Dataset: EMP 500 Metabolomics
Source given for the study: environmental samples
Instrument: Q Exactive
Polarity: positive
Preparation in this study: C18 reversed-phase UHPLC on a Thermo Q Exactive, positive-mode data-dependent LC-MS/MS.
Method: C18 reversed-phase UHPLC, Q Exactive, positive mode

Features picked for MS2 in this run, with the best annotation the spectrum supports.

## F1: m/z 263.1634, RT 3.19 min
55.0547 = 36 <C4H7+>, 57.0339 = 31 <C3H5O+>, 67.0546 = 24 <C5H7+>, 69.0702 = 39 <C5H9+>, 71.0494 = 26 <C4H7O+>
79.0543 = 42 <C6H7+>, 81.0700 = 36 <C6H9+>, 83.0492 = 100 <C5H7O+>, 91.0542 = 47 <C7H7+>, 93.0699 = 48 <C7H9+>
95.0855 = 25 <C7H11+>, 97.0649 = 35 <C6H9O+>, 99.0803 = 25 <C6H11O+>, 105.0698 = 43 <C8H9+>, 107.0856 = 48 <C8H11+>
109.0648 = 23 <C7H9O+>, 117.0696 = 23 <C9H9+>, 119.0856 = 37 <C9H11+>, 121.1011 = 36 <C9H13+>, 129.0697 = 36 <C10H9+>
131.0855 = 52 <C10H11+>, 133.1013 = 30 <C10H13+>, 135.0800 = 22 <C9H11O+>, 143.0853 = 30 <C11H11+>, 145.1010 = 31 <C11H13+>
147.0803 = 35 <C10H11O+>, 149.0963 = 31 <C10H13O+>, 157.1010 = 28 <C12H13+>, 161.0960 = 23 <C11H13O+>, 171.1164 = 30 <C13H15+ (C3H8O3 lost)>
185.1326 = 37 <C14H17+ (C2H6O3 lost)>, 199.1481 = 24 <C15H19+ (CH2O2 + H2O lost)>, 217.1590 = 19 <C15H21O+ (CH2O2 lost)>, 227.1434 = 30 <C16H19O+ (2 H2O lost)>, 245.1535 = 58 <C16H21O2+ (H2O lost)>
263.1639 = 55 <C16H23O3+ precursor>
ID: Composition C16H23O3+; not identified further.

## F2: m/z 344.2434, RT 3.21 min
57.0345 = 14 <C3H5O+>, 67.0551 = 34 <C5H7+>, 69.0701 = 53 <C5H9+>, 71.0494 = 26 <C4H7O+>, 79.0543 = 33 <C6H7+>
81.0336 = 30 <C5H5O+>, 81.0699 = 57 <C6H9+>, 83.0855 = 14 <C6H11+>, 89.0596 = 15, 91.0541 = 21 <C7H7+>
93.0698 = 43 <C7H9+>, 95.0490 = 37 <C6H7O+>, 95.0854 = 34 <C7H11+>, 97.0647 = 100 <C6H9O+>, 99.0803 = 12 <C6H11O+>
105.0698 = 22 <C8H9+>, 107.0854 = 27 <C8H11+>, 109.0647 = 37 <C7H9O+>, 109.1011 = 15 <C8H13+>, 115.0752 = 41 <C6H11O2+>
117.0696 = 15 <C9H9+>, 119.0854 = 25 <C9H11+>, 121.1010 = 24 <C9H13+>, 123.0802 = 13 <C8H11O+>, 131.0853 = 23 <C10H11+>
133.1009 = 23 <C10H13+>, 135.0803 = 14 <C9H11O+>, 135.1166 = 20 <C10H15+>, 145.1010 = 21 <C11H13+>, 147.1167 = 13 <C11H15+>
149.0959 = 14 <C10H13O+>, 149.1322 = 14 <C11H17+>, 159.1166 = 24 <C12H15+>, 177.1288 = 12, 223.1327 = 13
291.1951 = 17 <C18H27O3+ (2 H2O + NH3 lost)>
ID: Likely formula C18H30O5 ([M+NH4]+, ion C18H34NO5+).

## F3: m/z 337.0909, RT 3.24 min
67.0544 = 12 <C5H7+>, 69.0337 = 12 <C4H5O+>, 69.0705 = 8 <C5H9+>, 79.0541 = 10 <C6H7+>, 81.0700 = 28 <C6H9+>
85.0648 = 16 <C5H9O+>, 91.0546 = 8 <C7H7+>, 93.0698 = 19 <C7H9+>, 95.0490 = 17 <C6H7O+>, 95.0856 = 11 <C7H11+>
99.0804 = 37 <C6H11O+>, 105.0696 = 10 <C8H9+>, 107.0856 = 14 <C8H11+>, 109.0647 = 12 <C7H9O+>, 109.1009 = 8 <C8H13+>
119.0855 = 14 <C9H11+>, 121.1006 = 12 <C9H13+>, 131.0852 = 8 <C10H11+>, 135.1167 = 11, 145.1015 = 10 <C11H13+>
163.1118 = 16, 207.0651 = 12 <C11H11O4+>, 217.0492 = 9 <C12H9O4+>, 233.0807 = 47 <C13H13O4+>, 235.0599 = 82 <C12H11O5+>
241.0495 = 9 <C14H9O4+ (C2H8O4 lost)>, 249.0757 = 34 <C13H13O5+ (C3H4O3 lost)>, 259.0597 = 84 <C14H11O5+ (C2H6O3 lost)>, 273.0760 = 15 <C15H13O5+ (CH2O2 + H2O lost)>, 277.0701 = 81 <C14H13O6+ (C2H4O2 lost)>
291.0867 = 20 <C15H15O6+ (CH2O2 lost)>, 295.0802 = 100 <C14H15O7+ (C2H2O lost)>, 301.0695 = 38 <C16H13O6+ (2 H2O lost)>, 302.0775 = 36 <C16H14O6+•>, 319.1908 = 8
337.0927 = 29 <C16H17O8+ precursor>
ID: Composition C16H17O8+; not identified further.

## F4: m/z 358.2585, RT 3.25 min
67.0545 = 16 <C5H7+>, 79.0544 = 13 <C6H7+>, 81.0699 = 27 <C6H9+>, 91.0542 = 10 <C7H7+>, 93.0699 = 18 <C7H9+>
95.0854 = 35 <C7H11+>, 105.0698 = 16 <C8H9+>, 107.0855 = 23 <C8H11+>, 109.0647 = 12 <C7H9O+>, 109.1011 = 22 <C8H13+>
119.0855 = 18 <C9H11+>, 121.0647 = 10 <C8H9O+>, 121.1011 = 19 <C9H13+>, 123.0803 = 11 <C8H11O+>, 125.0962 = 10 <C8H13O+>
131.0854 = 20 <C10H11+>, 133.1012 = 18 <C10H13+>, 135.0804 = 14 <C9H11O+>, 135.1167 = 11 <C10H15+>, 145.1012 = 21 <C11H13+>
147.1169 = 13 <C11H15+>, 149.0961 = 11 <C10H13O+>, 157.1010 = 13 <C12H13+>, 159.1170 = 11 <C12H15+>, 161.0960 = 17 <C11H13O+>
163.1118 = 13 <C11H15O+>, 175.1113 = 10 <C12H15O+>, 245.1899 = 13 <C17H25O+>, 251.2005 = 12 <C16H27O2+>, 255.1741 = 16 <C18H23O+>
261.1848 = 11 <C17H25O2+ (C2H11NO3 lost)>, 263.2002 = 13 <C17H27O2+ (C2H9NO3 lost)>, 273.1844 = 100 <C18H25O2+ (CH11NO3 lost)>, 291.1947 = 52 <C18H27O3+ (CH9NO2 lost)>, 305.2101 = 21 <C19H29O3+ (2 H2O + NH3 lost)>
323.2212 = 36 <C19H31O4+ (H2O + NH3 lost)>
ID: Likely formula C19H32O5 ([M+NH4]+, ion C19H36NO5+).

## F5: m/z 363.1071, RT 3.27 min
243.0649 = 4 <C14H11O4+>, 244.0726 = 3, 261.0753 = 3, 271.0599 = 5 <C15H11O5+ (C3H8O3 lost)>, 273.0752 = 9 <C15H13O5+ (C3H6O3 lost)>
285.0752 = 7 <C16H13O5+ (C2H6O3 lost)>, 288.0621 = 8, 303.0855 = 100 <C16H15O6+ (C2H4O2 lost)>, 304.0889 = 8, 345.0967 = 6 <C18H17O7+ (H2O lost)>
363.1075 = 47 <C18H19O8+ precursor>
ID: Likely formula C18H18O8 ([M+H]+, ion C18H19O8+).

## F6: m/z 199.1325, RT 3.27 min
55.0546 = 8 <C4H7+>, 57.0703 = 8 <C4H9+>, 69.0700 = 4, 74.0966 = 9, 81.0700 = 5 <C6H9+>
83.0492 = 5 <C5H7O+>, 85.0648 = 5 <C5H9O+>, 93.0699 = 10 <C7H9+>, 95.0854 = 11 <C7H11+>, 100.0755 = 3
105.0699 = 3, 107.0855 = 16 <C8H11+ (C3H8O3 lost)>, 109.0646 = 3, 109.1013 = 4, 111.0440 = 100 <C6H7O2+ (C5H12O lost)>
121.1011 = 4, 125.0596 = 19 <C7H9O2+ (C4H10O lost)>, 127.0753 = 3, 128.9506 = 9, 135.0804 = 13 <C9H11O+ (C2H8O2 lost)>
135.1167 = 26 <C10H15+ (CH2O2 + H2O lost)>, 137.1327 = 3, 139.0754 = 4, 143.0857 = 4, 145.1011 = 19 <C11H13+ (3 H2O lost)>
146.9613 = 4, 153.1270 = 5 <C10H17O+ (CH2O2 lost)>, 157.1010 = 5, 158.1539 = 15, 163.1116 = 28 <C11H15O+ (2 H2O lost)>
181.1222 = 41 <C11H17O2+ (H2O lost)>
ID: Composition C11H19O3+; not identified further.

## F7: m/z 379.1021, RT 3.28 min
61.0288 = 8 <C2H5O2+>, 75.0442 = 100 <C3H7O2+>, 189.0543 = 3, 213.0186 = 3, 213.0543 = 6 <C13H9O3+>
217.0496 = 8 <C12H9O4+>, 231.0650 = 23 <C13H11O4+>, 241.0493 = 14 <C14H9O4+>, 243.0649 = 4, 245.0440 = 4 <C13H9O5+>
255.0648 = 6 <C15H11O4+>, 258.0517 = 4, 259.0596 = 33 <C14H11O5+>, 269.0438 = 9 <C15H9O5+>, 271.0596 = 5 <C15H11O5+>
273.0751 = 24 <C15H13O5+>, 283.0593 = 3, 287.0542 = 28 <C15H11O6+ (C3H8O3 lost)>, 297.0385 = 5 <C16H9O6+ (C2H10O3 lost)>, 301.0697 = 29 <C16H13O6+ (C2H6O3 lost)>
303.0852 = 3, 315.0489 = 18 <C16H11O7+ (C2H8O2 lost)>, 319.0806 = 4, 329.0651 = 4, 333.0963 = 12 <C17H17O7+ (CH2O2 lost)>
347.0760 = 13 <C17H15O8+ (CH4O lost)>
ID: Composition C18H19O9+; not identified further.

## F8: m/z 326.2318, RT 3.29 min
55.0547 = 14 <C4H7+>, 57.0339 = 15 <C3H5O+>, 57.0703 = 29 <C4H9+>, 67.0545 = 50 <C5H7+>, 69.0701 = 21 <C5H9+>
71.0495 = 13 <C4H7O+>, 71.0858 = 13 <C5H11+>, 79.0543 = 26 <C6H7+>, 81.0700 = 70 <C6H9+>, 83.0856 = 22 <C6H11+>
89.0597 = 30, 91.0542 = 21 <C7H7+>, 93.0698 = 38 <C7H9+>, 95.0855 = 100 <C7H11+>, 97.0646 = 19 <C6H9O+>
97.1010 = 13 <C7H13+>, 105.0699 = 22 <C8H9+>, 107.0855 = 34 <C8H11+>, 109.0647 = 14 <C7H9O+>, 109.1011 = 38 <C8H13+>
119.0856 = 21 <C9H11+>, 121.1011 = 39 <C9H13+>, 131.0855 = 23 <C10H11+>, 133.0859 = 12, 133.1010 = 35 <C10H13+>
135.1166 = 31 <C10H15+>, 145.1009 = 20 <C11H13+>, 147.1168 = 20 <C11H15+>, 149.0964 = 12 <C10H13O+>, 149.1324 = 16 <C11H17+>
159.1174 = 15 <C12H15+>, 215.1796 = 16 <C16H23+>, 233.1901 = 17 <C16H25O+ (C2H7NO3 lost)>, 275.2001 = 27, 295.0817 = 14
307.2637 = 19
ID: Composition C18H32NO4+; not identified further.

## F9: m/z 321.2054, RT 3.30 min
57.0339 = 13 <C3H5O+>, 67.0545 = 14 <C5H7+>, 79.0543 = 15 <C6H7+>, 81.0700 = 20 <C6H9+>, 91.0541 = 22 <C7H7+>
93.0698 = 21 <C7H9+>, 95.0855 = 29 <C7H11+>, 105.0699 = 21 <C8H9+>, 107.0855 = 17 <C8H11+>, 109.0648 = 12 <C7H9O+>
117.0697 = 16 <C9H9+>, 119.0855 = 22 <C9H11+>, 121.0647 = 13 <C8H9O+>, 121.1010 = 12 <C9H13+>, 129.0698 = 15 <C10H9+>
131.0855 = 34 <C10H11+>, 133.1011 = 24 <C10H13+>, 135.0804 = 21 <C9H11O+>, 141.0697 = 14 <C11H9+>, 145.1011 = 36 <C11H13+>
147.0804 = 29 <C10H11O+>, 159.0804 = 25 <C11H11O+>, 159.1167 = 16 <C12H15+>, 169.1011 = 37 <C13H13+>, 173.0961 = 12 <C12H13O+>
183.1169 = 13, 185.1324 = 22 <C14H17+>, 187.1122 = 17 <C13H15O+>, 187.1480 = 100 <C14H19+>, 201.1636 = 28 <C15H21+>
211.1480 = 44 <C16H19+>, 229.1586 = 69 <C16H21O+ (C3H8O3 lost)>, 257.0443 = 12, 289.0706 = 19, 289.1793 = 16 <C18H25O3+ (CH4O lost)>
321.2049 = 28 <C19H29O4+ precursor>
ID: Likely formula C19H28O4 ([M+H]+, ion C19H29O4+).

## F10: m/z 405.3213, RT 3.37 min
55.0547 = 21 <C4H7+>, 57.0703 = 41 <C4H9+>, 67.0546 = 82 <C5H7+>, 69.0702 = 36 <C5H9+>, 79.0544 = 39 <C6H7+>
81.0700 = 100 <C6H9+>, 83.0857 = 31 <C6H11+>, 85.1013 = 18 <C6H13+>, 91.0542 = 23 <C7H7+>, 93.0699 = 76 <C7H9+>
95.0855 = 95 <C7H11+>, 97.0648 = 24 <C6H9O+>, 97.1011 = 24 <C7H13+>, 105.0699 = 32 <C8H9+>, 107.0855 = 65 <C8H11+>
109.1012 = 65 <C8H13+>, 113.0959 = 21 <C7H13O+>, 119.0854 = 32 <C9H11+>, 121.1012 = 75 <C9H13+>, 123.1169 = 24 <C9H15+>
125.0959 = 17 <C8H13O+>, 131.0855 = 23 <C10H11+>, 133.1013 = 36 <C10H13+>, 135.1168 = 62 <C10H15+>, 145.1010 = 24 <C11H13+>
147.1170 = 33 <C11H15+>, 149.1326 = 42 <C11H17+>, 159.1169 = 17 <C12H15+>, 161.1325 = 20 <C12H17+>, 163.1481 = 18 <C12H19+>
259.2053 = 20, 277.2159 = 50, 333.2784 = 88 <C22H37O2+ (H8O4 lost)>, 351.2520 = 20, 351.2897 = 52 <C22H39O3+ (3 H2O lost)>
387.2295 = 46
ID: Likely formula C22H44O6 ([M+H]+, ion C22H45O6+). Class: Fatty Acyls.
Structure candidates for C22H44O6 [M+H]+, most likely first: 11% 3,5,10,14,15-pentahydroxy-12,16-dimethylicosan-2-one, CCCCC(C)C(O)C(O)CC(C)CC(O)CCCCC(O)CC(O)C(C)=O | 6% 9,10,12,13-tetrahydroxydocosanoic acid, CCCCCCCCCC(O)C(O)CC(O)C(O)CCCCCCCC(=O)O | 5% CCCCCCCC(O)C(O)CCC(O)C(O)CCCCCCCCC(=O)O (in silico) | 78% something else

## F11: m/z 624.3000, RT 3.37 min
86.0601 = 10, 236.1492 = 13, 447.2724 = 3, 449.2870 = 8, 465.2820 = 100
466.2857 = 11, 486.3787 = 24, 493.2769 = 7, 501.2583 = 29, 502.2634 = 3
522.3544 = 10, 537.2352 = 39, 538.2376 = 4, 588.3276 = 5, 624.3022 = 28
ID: Not annotated.

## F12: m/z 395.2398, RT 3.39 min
55.0546 = 2 <C4H7+>, 57.0703 = 11 <C4H9+>, 67.0545 = 8 <C5H7+>, 69.0702 = 5 <C5H9+>, 71.0493 = 2 <C4H7O+>
71.0858 = 3 <C5H11+>, 79.0543 = 3 <C6H7+>, 81.0700 = 16 <C6H9+>, 83.0856 = 4 <C6H11+>, 85.0648 = 4 <C5H9O+>
91.0541 = 2 <C7H7+>, 93.0699 = 6 <C7H9+>, 95.0855 = 16 <C7H11+>, 97.0647 = 2 <C6H9O+>, 97.1010 = 2 <C7H13+>
105.0697 = 2 <C8H9+>, 107.0854 = 5 <C8H11+>, 109.1011 = 8 <C8H13+>, 119.0854 = 2 <C9H11+>, 121.1010 = 8 <C9H13+>
123.1168 = 5 <C9H15+>, 127.1119 = 5 <C8H15O+>, 133.1012 = 3 <C10H13+>, 135.1168 = 6 <C10H15+>, 141.1274 = 2 <C9H17O+>
147.1169 = 4 <C11H15+>, 149.1326 = 2 <C11H17+>, 161.1324 = 2 <C12H17+>, 165.1273 = 3 <C11H17O+>, 239.1243 = 3 <C11H20NaO4+>
247.0593 = 4, 309.1677 = 2 <C15H26NaO5+ (C5H10O lost)>, 331.3000 = 4, 349.3102 = 15, 377.3056 = 4
395.2405 = 100 <C20H36NaO6+ precursor>
ID: Likely formula C20H36O6 ([M+Na]+, ion C20H36NaO6+).

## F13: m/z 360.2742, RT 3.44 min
67.0545 = 41 <C5H7+>, 69.0701 = 23 <C5H9+>, 79.0543 = 28 <C6H7+>, 81.0700 = 67 <C6H9+>, 83.0855 = 20 <C6H11+>
91.0542 = 25 <C7H7+>, 93.0698 = 53 <C7H9+>, 95.0854 = 44 <C7H11+>, 97.1011 = 21 <C7H13+>, 105.0698 = 31 <C8H9+>
107.0854 = 63 <C8H11+>, 109.1011 = 37 <C8H13+>, 117.0698 = 21 <C9H9+>, 119.0854 = 43 <C9H11+>, 121.1011 = 52 <C9H13+>
125.0960 = 28 <C8H13O+>, 131.0854 = 29 <C10H11+>, 133.1010 = 49 <C10H13+>, 135.1166 = 26 <C10H15+>, 145.1011 = 23 <C11H13+>
147.1167 = 33 <C11H15+>, 149.1324 = 34 <C11H17+>, 155.1065 = 19 <C9H15O2+>, 159.1168 = 41 <C12H15+>, 173.1169 = 44 <C9H17O3+>
173.1322 = 19 <C13H17+>, 177.1273 = 22 <C12H17O+>, 187.1328 = 28 <C10H19O3+>, 195.1378 = 52 <C12H19O2+>, 203.1272 = 20 <C10H19O4+>
227.1640 = 30 <C13H23O3+>, 235.1691 = 50, 257.1895 = 21 <C18H25O+>, 275.1999 = 100 <C18H27O2+ (CH11NO3 lost)>, 289.2157 = 22 <C19H29O2+ (H9NO3 lost)>
307.2258 = 19 <C19H31O3+ (2 H2O + NH3 lost)>
ID: Likely formula C19H34O5 ([M+NH4]+, ion C19H38NO5+).

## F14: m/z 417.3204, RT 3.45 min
57.0703 = 61 <C4H9+>, 67.0545 = 39 <C5H7+>, 69.0701 = 17 <C5H9+>, 71.0858 = 25 <C5H11+>, 79.0543 = 14 <C6H7+>
81.0700 = 59 <C6H9+>, 83.0856 = 15 <C6H11+>, 91.0542 = 26 <C7H7+>, 93.0698 = 38 <C7H9+>, 95.0854 = 46 <C7H11+>
97.0647 = 13 <C6H9O+>, 105.0698 = 27 <C8H9+>, 107.0855 = 33 <C8H11+>, 109.1011 = 42 <C8H13+>, 119.0854 = 35 <C9H11+>
121.1011 = 39 <C9H13+>, 123.1167 = 23 <C9H15+>, 127.1116 = 32 <C8H15O+>, 131.0855 = 20 <C10H11+>, 133.1011 = 70 <C10H13+>
135.1166 = 25 <C10H15+>, 141.1273 = 21 <C9H17O+>, 145.1012 = 16 <C11H13+>, 147.1168 = 36 <C11H15+>, 151.1117 = 22 <C10H15O+>
163.1479 = 15 <C12H19+>, 165.1273 = 17 <C11H17O+>, 171.1167 = 13 <C13H15+>, 187.1480 = 14 <C14H19+>, 193.1222 = 18 <C12H17O2+>
215.1274 = 31 <C11H19O4+>, 229.1432 = 58 <C12H21O4+>, 309.2572 = 18, 327.2681 = 20 <C23H35O+ (H10O5 lost)>, 345.2788 = 100 <C23H37O2+ (H8O4 lost)>
363.2893 = 89 <C23H39O3+ (3 H2O lost)>
ID: Tentative composition C23H45O6+.

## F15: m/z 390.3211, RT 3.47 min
55.0547 = 20 <C4H7+>, 57.0703 = 55 <C4H9+>, 67.0545 = 52 <C5H7+>, 69.0701 = 47 <C5H9+>, 71.0494 = 17 <C4H7O+>
71.0858 = 30 <C5H11+>, 79.0543 = 27 <C6H7+>, 81.0700 = 100 <C6H9+>, 83.0492 = 14 <C5H7O+>, 83.0856 = 36 <C6H11+>
85.0648 = 14 <C5H9O+>, 93.0698 = 41 <C7H9+>, 95.0855 = 90 <C7H11+>, 97.0648 = 26 <C6H9O+>, 97.1012 = 26 <C7H13+>
99.0803 = 18 <C6H11O+>, 105.0699 = 21 <C8H9+>, 107.0855 = 41 <C8H11+>, 109.0648 = 15 <C7H9O+>, 109.1012 = 61 <C8H13+>
119.0856 = 22 <C9H11+>, 121.1011 = 47 <C9H13+>, 123.1167 = 25 <C9H15+>, 127.1116 = 21 <C8H15O+>, 133.1011 = 17 <C10H13+>
135.1167 = 40 <C10H15+>, 147.1168 = 20 <C11H15+>, 149.0233 = 92, 149.1324 = 20 <C11H17+>, 163.1482 = 16 <C12H19+>
169.1585 = 15 <C11H21O+>, 181.1586 = 14 <C12H21O+>, 286.0417 = 20, 319.2986 = 33, 337.3095 = 34
340.0534 = 14
ID: Likely formula C21H40O5 ([M+NH4]+, ion C21H44NO5+).

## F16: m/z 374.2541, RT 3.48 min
55.0547 = 31 <C4H7+>, 57.0704 = 30 <C4H9+>, 67.0546 = 63 <C5H7+>, 69.0702 = 48 <C5H9+>, 71.0494 = 29 <C4H7O+>
73.0650 = 21 <C4H9O+>, 79.0544 = 33 <C6H7+>, 81.0700 = 100 <C6H9+>, 83.0493 = 38 <C5H7O+>, 83.0856 = 31 <C6H11+>
91.0543 = 34 <C7H7+>, 93.0699 = 53 <C7H9+>, 95.0492 = 32 <C6H7O+>, 95.0855 = 79 <C7H11+>, 97.0647 = 35 <C6H9O+>
97.1012 = 21 <C7H13+>, 105.0698 = 32 <C8H9+>, 107.0855 = 45 <C8H11+>, 109.0648 = 30 <C7H9O+>, 109.1012 = 71 <C8H13+>
111.0803 = 21 <C7H11O+>, 119.0855 = 41 <C9H11+>, 121.1011 = 54 <C9H13+>, 123.1169 = 22 <C9H15+>, 131.0853 = 26 <C10H11+>
133.1012 = 53 <C10H13+>, 135.1169 = 23 <C10H15+>, 145.1010 = 27 <C11H13+>, 147.1164 = 25 <C11H15+>, 149.0961 = 22 <C10H13O+>
173.1174 = 20 <C9H17O3+>, 261.1848 = 31 <C17H25O2+>, 279.1953 = 22 <C17H27O3+ (C2H9NO3 lost)>, 289.1796 = 32 <C18H25O3+ (CH11NO3 lost)>, 293.2110 = 21 <C18H29O3+ (CH7NO3 lost)>
321.2784 = 21
ID: Likely formula C19H32O6 ([M+NH4]+, ion C19H36NO6+). Class: Fatty Acyls.

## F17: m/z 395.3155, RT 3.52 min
57.0704 = 62, 67.0546 = 52 <C5H7+>, 69.0702 = 32 <C5H9+>, 71.0858 = 18, 79.0544 = 25 <C6H7+>
81.0700 = 81 <C6H9+>, 83.0857 = 26 <C6H11+>, 91.0543 = 30 <C7H7+>, 93.0699 = 56 <C7H9+>, 95.0855 = 70 <C7H11+>
97.0648 = 27 <C6H9O+>, 105.0699 = 39 <C8H9+>, 107.0855 = 41 <C8H11+>, 109.1012 = 46 <C8H13+>, 119.0855 = 51 <C9H11+>
121.1011 = 55 <C9H13+>, 123.0804 = 22 <C8H11O+>, 123.1169 = 21 <C9H15+>, 127.1118 = 25, 131.0856 = 36 <C10H11+>
133.1012 = 59 <C10H13+>, 135.1167 = 30 <C10H15+>, 145.1011 = 36 <C11H13+>, 147.1169 = 71 <C11H15+>, 157.1012 = 24
159.1168 = 25 <C12H15+>, 161.1327 = 30 <C12H17+>, 169.1589 = 20, 171.1169 = 20 <C13H15+>, 175.1118 = 19
185.1323 = 26, 207.1382 = 18, 323.2728 = 20 <C24H35+ (H8O4 lost)>, 341.2838 = 26 <C24H37O+ (3 H2O lost)>, 359.2946 = 100 <C24H39O2+ (2 H2O lost)>
377.3055 = 42 <C24H41O3+ (H2O lost)>
ID: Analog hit: FA 18:2;O3 | [M+H-H2O]+ | delta +84.0939 | +C6H12. That gives C24H43O4+. Probably C6H12 more (longer chain); the site is not known. The scaffold is a hypothesis.

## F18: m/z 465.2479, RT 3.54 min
57.0340 = 47 <C3H5O+>, 67.0546 = 54 <C5H7+>, 69.0338 = 26 <C4H5O+>, 73.0287 = 25 <C3H5O2+>, 79.0544 = 69 <C6H7+>
81.0700 = 63 <C6H9+>, 85.0285 = 68 <C4H5O2+>, 91.0542 = 58 <C7H7+>, 93.0699 = 84 <C7H9+>, 95.0492 = 21 <C6H7O+>
95.0855 = 56 <C7H11+>, 97.0285 = 100 <C5H5O2+>, 101.0234 = 22 <C4H5O3+>, 103.0390 = 51 <C4H7O3+>, 105.0699 = 55 <C8H9+>
107.0856 = 46 <C8H11+>, 109.1012 = 26 <C8H13+>, 117.0699 = 31 <C9H9+>, 119.0855 = 58 <C9H11+>, 121.1012 = 45 <C9H13+>
129.0699 = 36 <C10H9+>, 131.0856 = 52 <C10H11+>, 133.1012 = 51 <C10H13+>, 135.0805 = 31 <C9H11O+>, 135.1167 = 22 <C10H15+>
143.0856 = 37 <C11H11+>, 145.1013 = 48 <C11H13+>, 147.0805 = 29 <C10H11O+>, 147.1169 = 40 <C11H15+>, 149.0961 = 23 <C10H13O+>
157.1011 = 38 <C12H13+>, 159.1169 = 28 <C12H15+>, 169.1012 = 27 <C13H13+>, 171.1168 = 36 <C13H15+>, 183.1166 = 22 <C14H15+>
213.1638 = 26 <C16H21+>
ID: Likely formula C25H36O8 ([M+H]+, ion C25H37O8+).
